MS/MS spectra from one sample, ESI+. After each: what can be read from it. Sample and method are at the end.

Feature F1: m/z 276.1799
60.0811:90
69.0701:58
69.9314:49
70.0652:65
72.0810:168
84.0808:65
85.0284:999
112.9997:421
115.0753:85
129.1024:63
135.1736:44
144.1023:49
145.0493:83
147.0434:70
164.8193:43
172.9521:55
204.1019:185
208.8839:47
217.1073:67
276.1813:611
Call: Lipid: CAR 6:0;O (C13H25NO5, [M+H]+). Elutes at 0.6 min.
Peaks:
276.1813: precursor
217.1073: C10H17O5+ (C3H9N lost)
147.0434: C9H7O2+
145.0493: C6H9O4+
144.1023: C7H14NO2+
115.0753: C6H11O2+
85.0284: C4H5O2+
84.0808: C5H10N+
72.0810: C4H10N+
70.0652: C4H8N+
69.0701: C5H9+
60.0811: C3H10N+

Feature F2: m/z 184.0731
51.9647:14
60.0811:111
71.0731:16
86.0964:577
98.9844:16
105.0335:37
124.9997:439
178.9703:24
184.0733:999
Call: Composition C5H15NO4P+; not identified further. (p = 1.00). Elutes at 0.7 min.
Peaks:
184.0733: precursor
124.9997: C2H6O4P+ (C3H9N lost)
86.0964: C5H12N+ (H3PO4 lost)
60.0811: C3H10N+
Ranked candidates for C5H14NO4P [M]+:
Phosphocholine, C[N+](C)(C)CCOP(=O)([O-])O (0.48)
something else (0.52)

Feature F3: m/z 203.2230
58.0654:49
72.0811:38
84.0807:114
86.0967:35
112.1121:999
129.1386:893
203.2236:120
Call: Neutral formula C10H26N4 ([M+H]+); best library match Spermine, SMILES NCCCNCCCCNCCCN. (Organonitrogen compounds). Elutes at 1.7 min.
Peaks:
203.2236: precursor
129.1386: C7H17N2+ (*CCCCNCCCN)
84.0807: C5H10N+
72.0811: C4H10N+
58.0654: C3H8N+

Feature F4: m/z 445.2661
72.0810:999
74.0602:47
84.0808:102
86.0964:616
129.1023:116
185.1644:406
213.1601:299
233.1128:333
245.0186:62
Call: Likely formula C20H36N4O7 ([M+H]+, ion C20H37N4O7+). (p = 0.99). Elutes at 2.1 min.
Peaks:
233.1128: C9H17N2O5+
213.1601: C11H21N2O2+
185.1644: C10H21N2O+
129.1023: C6H13N2O+
86.0964: C5H12N+
84.0808: C5H10N+
74.0602: C3H8NO+
72.0810: C4H10N+
Ranked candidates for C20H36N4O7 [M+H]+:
CC(C)CC(N)C(=O)NC(C(=O)NC(C(=O)NC(CC(=O)O)C(=O)O)C(C)C)C(C)C (in silico) (0.09)
CC(C)CC(NC(=O)C(N)C(C)C)C(=O)NC(C(=O)NC(CC(=O)O)C(=O)O)C(C)C (in silico) (0.04)
something else (0.87)

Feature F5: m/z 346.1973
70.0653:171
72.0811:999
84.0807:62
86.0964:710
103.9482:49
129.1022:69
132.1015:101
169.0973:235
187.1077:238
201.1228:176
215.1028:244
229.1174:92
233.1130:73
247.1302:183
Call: Likely formula C15H27N3O6 ([M+H]+, ion C15H28N3O6+). Likely class: Polypeptides. (p = 0.98). Elutes at 2.1 min.
Peaks:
233.1130: C9H17N2O5+
229.1174: C10H17N2O4+
215.1028: C9H15N2O4+
201.1228: C9H17N2O3+
187.1077: C8H15N2O3+
169.0973: C8H13N2O2+
132.1015: C6H14NO2+
129.1022: C6H13N2O+
86.0964: C5H12N+
84.0807: C5H10N+
72.0811: C4H10N+
70.0653: C4H8N+
Ranked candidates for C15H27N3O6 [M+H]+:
Val-Asp-Ile, CCC(C)C(NC(=O)C(CC(=O)O)NC(=O)C(N)C(C)C)C(=O)O (0.09)
Val-Asp-Leu, CC(C)CC(NC(=O)C(CC(=O)O)NC(=O)C(N)C(C)C)C(=O)O (0.07)
something else (0.84)

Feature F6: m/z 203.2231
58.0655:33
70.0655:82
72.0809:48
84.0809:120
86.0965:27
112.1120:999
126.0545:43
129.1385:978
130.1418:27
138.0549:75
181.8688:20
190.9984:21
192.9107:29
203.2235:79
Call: [M+H]+, C10H26N4, NCCCNCCCCNCCCN, Spermine [level 2]. (Organonitrogen compounds). Elutes at 2.2 min.
Peaks:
203.2235: precursor
129.1385: C7H17N2+ (*CCCCNCCCN)
84.0809: C5H10N+
72.0809: C4H10N+
70.0655: C4H8N+
58.0655: C3H8N+

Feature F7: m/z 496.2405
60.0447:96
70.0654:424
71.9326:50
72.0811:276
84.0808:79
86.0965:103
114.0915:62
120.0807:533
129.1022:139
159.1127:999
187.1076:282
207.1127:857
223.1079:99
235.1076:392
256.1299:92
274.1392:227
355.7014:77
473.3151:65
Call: Likely formula C22H33N5O8 ([M+H]+, ion C22H34N5O8+). Likely class: Polypeptides. (p = 0.98). Elutes at 2.3 min.
Peaks:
274.1392: C11H20N3O5+
256.1299: C11H18N3O4+
235.1076: C12H15N2O3+
223.1079: C11H15N2O3+
207.1127: C11H15N2O2+
187.1076: C8H15N2O3+
159.1127: C7H15N2O2+
129.1022: C6H13N2O+
120.0807: C8H10N+
114.0915: C6H12NO+
86.0965: C5H12N+
84.0808: C5H10N+
72.0811: C4H10N+
70.0654: C4H8N+
60.0447: C2H6NO+
Ranked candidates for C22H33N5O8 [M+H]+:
CC(C)C(NC(=O)C(N)CO)C(=O)NC(CO)C(=O)NC(Cc1ccccc1)C(=O)NCC(=O)O (in silico) (0.22)
something else (0.78)

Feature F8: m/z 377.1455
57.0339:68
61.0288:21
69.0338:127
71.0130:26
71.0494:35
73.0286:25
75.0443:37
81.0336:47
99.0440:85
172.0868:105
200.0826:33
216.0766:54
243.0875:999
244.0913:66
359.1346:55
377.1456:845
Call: Putatively Riboflavin (C17H20N4O6, [M+H]+): Cc1cc2nc3c(=O)[nH]c(=O)nc-3n(CC(O)C(O)C(O)CO)c2cc1C. Class: Organoheterocyclic compounds / Pteridines and derivatives. Elutes at 2.4 min.
Peaks:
377.1456: precursor
359.1346: C17H19N4O5+ (H2O lost)
243.0875: C12H11N4O2+ (*n1c2nc(=O)[nH]c(=O)c-2nc2cc(C)c(C)cc21)
216.0766: C11H10N3O2+
200.0826: C11H10N3O+
172.0868: C10H10N3+
99.0440: C5H7O2+
81.0336: C5H5O+
75.0443: C3H7O2+
73.0286: C3H5O2+
71.0494: C4H7O+
71.0130: C3H3O2+
69.0338: C4H5O+
61.0288: C2H5O2+
57.0339: C3H5O+

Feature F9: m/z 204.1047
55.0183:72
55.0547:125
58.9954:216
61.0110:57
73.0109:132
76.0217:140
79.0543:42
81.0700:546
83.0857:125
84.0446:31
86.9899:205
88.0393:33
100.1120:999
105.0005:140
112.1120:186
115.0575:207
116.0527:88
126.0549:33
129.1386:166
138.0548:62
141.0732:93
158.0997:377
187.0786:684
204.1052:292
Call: Composition C9H18NO2S+; not identified further. Likely class: Carboxylic acids and derivatives. (p = 1.00). Elutes at 2.8 min.
Peaks:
204.1052: precursor
187.0786: C9H15O2S+ (NH3 lost)
158.0997: C8H16NS+ (CH2O2 lost)
141.0732: C8H13S+ (CH5NO2 lost)
116.0527: C5H10NS+ (C4H8O2 lost)
115.0575: C6H11S+ (C3H7NO2 lost)
112.1120: C7H14N+ (C2H4O2S lost)
105.0005: C3H5O2S+ (C6H13N lost)
100.1120: C6H14N+
86.9899: C3H3OS+
83.0857: C6H11+
81.0700: C6H9+
79.0543: C6H7+
76.0217: C2H6NS+
73.0109: C3H5S+
61.0110: C2H5S+
58.9954: C2H3S+
55.0547: C4H7+
55.0183: C3H3O+

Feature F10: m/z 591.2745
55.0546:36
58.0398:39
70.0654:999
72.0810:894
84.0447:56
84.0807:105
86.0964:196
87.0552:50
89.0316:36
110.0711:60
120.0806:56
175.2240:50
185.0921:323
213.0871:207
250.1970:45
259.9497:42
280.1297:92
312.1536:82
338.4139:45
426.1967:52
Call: Likely formula C27H38N6O9 ([M+H]+, ion C27H39N6O9+). (p = 0.91). Elutes at 2.8 min.
Peaks:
426.1967: C18H28N5O7+
280.1297: C13H18N3O4+
213.0871: C9H13N2O4+
185.0921: C8H13N2O3+
120.0806: C8H10N+
110.0711: C5H8N3+
87.0552: C3H7N2O+
86.0964: C5H12N+
84.0807: C5H10N+
84.0447: C4H6NO+
72.0810: C4H10N+
70.0654: C4H8N+
Ranked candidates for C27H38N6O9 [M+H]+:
CC(C)C(NC(=O)C1CCCN1C(=O)C(N)CC(=O)O)C(=O)NC(CC(N)=O)C(=O)NC(Cc1ccccc1)C(=O)O (in silico) (0.21)
something else (0.79)

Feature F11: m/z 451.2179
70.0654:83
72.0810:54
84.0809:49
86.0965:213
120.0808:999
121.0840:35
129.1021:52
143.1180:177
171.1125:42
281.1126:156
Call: Likely formula C21H30N4O7 ([M+H]+, ion C21H31N4O7+). Likely class: Polypeptides. (p = 0.99). Elutes at 2.9 min.
Peaks:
281.1126: C13H17N2O5+
171.1125: C8H15N2O2+
143.1180: C7H15N2O+
129.1021: C6H13N2O+
120.0808: C8H10N+
86.0965: C5H12N+
84.0809: C5H10N+
72.0810: C4H10N+
70.0654: C4H8N+

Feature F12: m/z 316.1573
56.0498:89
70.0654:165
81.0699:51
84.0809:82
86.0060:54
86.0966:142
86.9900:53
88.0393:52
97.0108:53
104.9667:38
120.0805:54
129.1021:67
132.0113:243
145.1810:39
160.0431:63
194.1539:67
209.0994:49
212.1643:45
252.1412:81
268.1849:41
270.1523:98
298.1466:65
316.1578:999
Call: Tentative composition C15H26NO4S+. (p = 0.76). Elutes at 2.9 min.
Peaks:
316.1578: precursor
298.1466: C15H24NO3S+ (H2O lost)
270.1523: C14H24NO2S+ (CH2O2 lost)
252.1412: C14H22NOS+ (CH2O2 + H2O lost)
212.1643: C12H22NO2+
209.0994: C12H17OS+
194.1539: C12H20NO+
160.0431: C6H10NO2S+
132.0113: C4H6NO2S+
120.0805: C8H10N+
97.0108: C5H5S+
88.0393: C3H6NO2+
86.9900: C3H3OS+
86.0966: C5H12N+
86.0060: C3H4NS+
84.0809: C5H10N+
81.0699: C6H9+
70.0654: C4H8N+
56.0498: C3H6N+

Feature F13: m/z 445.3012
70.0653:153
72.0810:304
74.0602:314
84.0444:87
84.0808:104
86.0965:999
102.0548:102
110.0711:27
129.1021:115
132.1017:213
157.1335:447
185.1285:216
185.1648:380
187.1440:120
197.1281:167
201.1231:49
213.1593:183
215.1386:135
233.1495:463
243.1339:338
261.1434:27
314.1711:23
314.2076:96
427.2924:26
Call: Likely formula C21H40N4O6 ([M+H]+, ion C21H41N4O6+). (p = 0.96). Elutes at 3.0 min.
Peaks:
314.2076: C15H28N3O4+
243.1339: C11H19N2O4+
233.1495: C10H21N2O4+
215.1386: C10H19N2O3+
213.1593: C11H21N2O2+
201.1231: C9H17N2O3+
197.1281: C10H17N2O2+
187.1440: C9H19N2O2+
185.1648: C10H21N2O+
185.1285: C9H17N2O2+
157.1335: C8H17N2O+
132.1017: C6H14NO2+
129.1021: C6H13N2O+
102.0548: C4H8NO2+
86.0965: C5H12N+
84.0808: C5H10N+
84.0444: C4H6NO+
74.0602: C3H8NO+
72.0810: C4H10N+
70.0653: C4H8N+

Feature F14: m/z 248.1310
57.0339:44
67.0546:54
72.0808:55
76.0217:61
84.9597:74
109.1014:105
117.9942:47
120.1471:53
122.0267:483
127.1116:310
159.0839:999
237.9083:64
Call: Likely formula C11H21NO3S ([M+H]+, ion C11H22NO3S+). Likely class: Carboxylic acids and derivatives. (p = 0.99). Elutes at 3.0 min.
Peaks:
159.0839: C8H15OS+ (C3H7NO2 lost)
127.1116: C8H15O+
122.0267: C3H8NO2S+
109.1014: C8H13+
76.0217: C2H6NS+
72.0808: C4H10N+
67.0546: C5H7+
57.0339: C3H5O+
Ranked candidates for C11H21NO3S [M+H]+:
CCCCCC(=O)CCSCC(N)C(=O)O (in silico) (0.10)
something else (0.90)

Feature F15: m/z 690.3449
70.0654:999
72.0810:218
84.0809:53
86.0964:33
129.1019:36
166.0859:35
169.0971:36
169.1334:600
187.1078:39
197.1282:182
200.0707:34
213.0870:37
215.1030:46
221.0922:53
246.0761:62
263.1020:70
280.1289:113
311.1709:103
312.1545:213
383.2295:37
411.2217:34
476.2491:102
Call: Likely formula C32H47N7O10 ([M+H]+, ion C32H48N7O10+). Likely class: Carboxylic acids and derivatives. (p = 0.96). Elutes at 3.0 min.
Peaks:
312.1545: C14H22N3O5+
280.1289: C13H18N3O4+
263.1020: C13H15N2O4+
246.0761: C13H12NO4+
221.0922: C11H13N2O3+
197.1282: C10H17N2O2+
169.1334: C9H17N2O+
84.0809: C5H10N+
72.0810: C4H10N+
70.0654: C4H8N+
Ranked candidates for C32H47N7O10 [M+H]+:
CC(C)C(N)C(=O)NC(CC(=O)O)C(=O)N1CCCC1C(=O)NC(C(=O)NC(CC(N)=O)C(=O)NC(Cc1ccccc1)C(=O)O)C(C)C (in silico) (0.21)
something else (0.79)

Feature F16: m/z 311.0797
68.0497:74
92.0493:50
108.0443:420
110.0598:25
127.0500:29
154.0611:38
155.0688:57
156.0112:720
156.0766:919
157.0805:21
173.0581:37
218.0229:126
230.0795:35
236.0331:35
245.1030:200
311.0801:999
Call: Level 2: Sulfadimethoxine | C12H14N4O4S | [M+H]+ | COc1cc(NS(=O)(=O)c2ccc(N)cc2)nc(OC)n1 Could also be Sulfadoxine (COc1ncnc(NS(=O)(=O)c2ccc(N)cc2)c1OC). Compound class: Benzene and substituted derivatives. Elutes at 3.5 min.
Peaks:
311.0801: precursor
245.1030: C12H13N4O2+ (H2O2S lost)
218.0229: C6H8N3O4S+ (C6H7N lost)
156.0766: C6H10N3O2+
156.0112: C6H6NO2S+
154.0611: C6H8N3O2+
127.0500: C5H7N2O2+
110.0598: C6H8NO+
108.0443: C6H6NO+
92.0493: C6H6N+

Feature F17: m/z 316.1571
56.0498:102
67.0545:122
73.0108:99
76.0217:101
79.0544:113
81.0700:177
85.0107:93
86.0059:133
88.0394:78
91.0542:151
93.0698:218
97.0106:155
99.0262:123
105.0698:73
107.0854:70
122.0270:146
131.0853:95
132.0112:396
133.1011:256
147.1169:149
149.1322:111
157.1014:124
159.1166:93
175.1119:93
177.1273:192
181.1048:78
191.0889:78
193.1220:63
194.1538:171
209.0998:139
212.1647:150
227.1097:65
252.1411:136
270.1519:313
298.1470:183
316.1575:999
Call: Likely formula C15H25NO4S ([M+H]+, ion C15H26NO4S+). Likely class: Carboxylic acids and derivatives. (p = 0.79). Elutes at 3.7 min.
Peaks:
316.1575: precursor
298.1470: C15H24NO3S+ (H2O lost)
270.1519: C14H24NO2S+ (CH2O2 lost)
252.1411: C14H22NOS+ (CH2O2 + H2O lost)
227.1097: C12H19O2S+ (C3H7NO2 lost)
212.1647: C12H22NO2+
209.0998: C12H17OS+
194.1538: C12H20NO+
193.1220: C12H17O2+
191.0889: C12H15S+
181.1048: C11H17S+
177.1273: C12H17O+
175.1119: C12H15O+
159.1166: C12H15+
157.1014: C12H13+
149.1322: C11H17+
147.1169: C11H15+
133.1011: C10H13+
132.0112: C4H6NO2S+
131.0853: C10H11+
122.0270: C3H8NO2S+
107.0854: C8H11+
105.0698: C8H9+
99.0262: C5H7S+
97.0106: C5H5S+
93.0698: C7H9+
91.0542: C7H7+
88.0394: C3H6NO2+
86.0059: C3H4NS+
85.0107: C4H5S+
81.0700: C6H9+
79.0544: C6H7+
76.0217: C2H6NS+
73.0108: C3H5S+
67.0545: C5H7+
56.0498: C3H6N+
Ranked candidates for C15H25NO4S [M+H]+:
O=C(O)CCCCCCC=CCCC1NC(C(=O)O)CS1 (in silico) (0.11)
something else (0.89)

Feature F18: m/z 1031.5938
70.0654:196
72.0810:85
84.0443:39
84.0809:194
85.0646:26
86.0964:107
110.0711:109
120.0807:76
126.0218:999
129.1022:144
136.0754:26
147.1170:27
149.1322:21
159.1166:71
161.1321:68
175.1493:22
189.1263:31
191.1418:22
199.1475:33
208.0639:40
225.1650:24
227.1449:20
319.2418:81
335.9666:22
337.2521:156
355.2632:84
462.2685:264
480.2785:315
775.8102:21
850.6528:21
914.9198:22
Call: Composition C52H91N2O14S2+; not identified further. Likely class: Steroids and steroid derivatives. (p = 0.99). Elutes at 3.8 min.
Peaks:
355.2632: C24H35O2+
161.1321: C12H17+
159.1166: C12H15+
129.1022: C6H13N2O+
126.0218: C2H8NO3S+
120.0807: C8H10N+
86.0964: C5H12N+
84.0809: C5H10N+
72.0810: C4H10N+
70.0654: C4H8N+
Ranked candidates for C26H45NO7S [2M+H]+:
taurohyocholic acid, CC(CCC(=O)NCCS(=O)(=O)O)C1CCC2C3C(O)C(O)C4CC(O)CCC4(C)C3CCC12C (0.30)
something else (0.70)

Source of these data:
Sample origin: Mus musculus
Instrument: Q Exactive
Study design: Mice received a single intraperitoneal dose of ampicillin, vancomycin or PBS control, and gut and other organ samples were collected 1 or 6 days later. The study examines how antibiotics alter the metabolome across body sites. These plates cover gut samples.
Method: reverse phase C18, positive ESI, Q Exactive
Material: jejunum
Extract: methanol-water (1:1)
Project: ABX 3D Mouse Plates 1-16
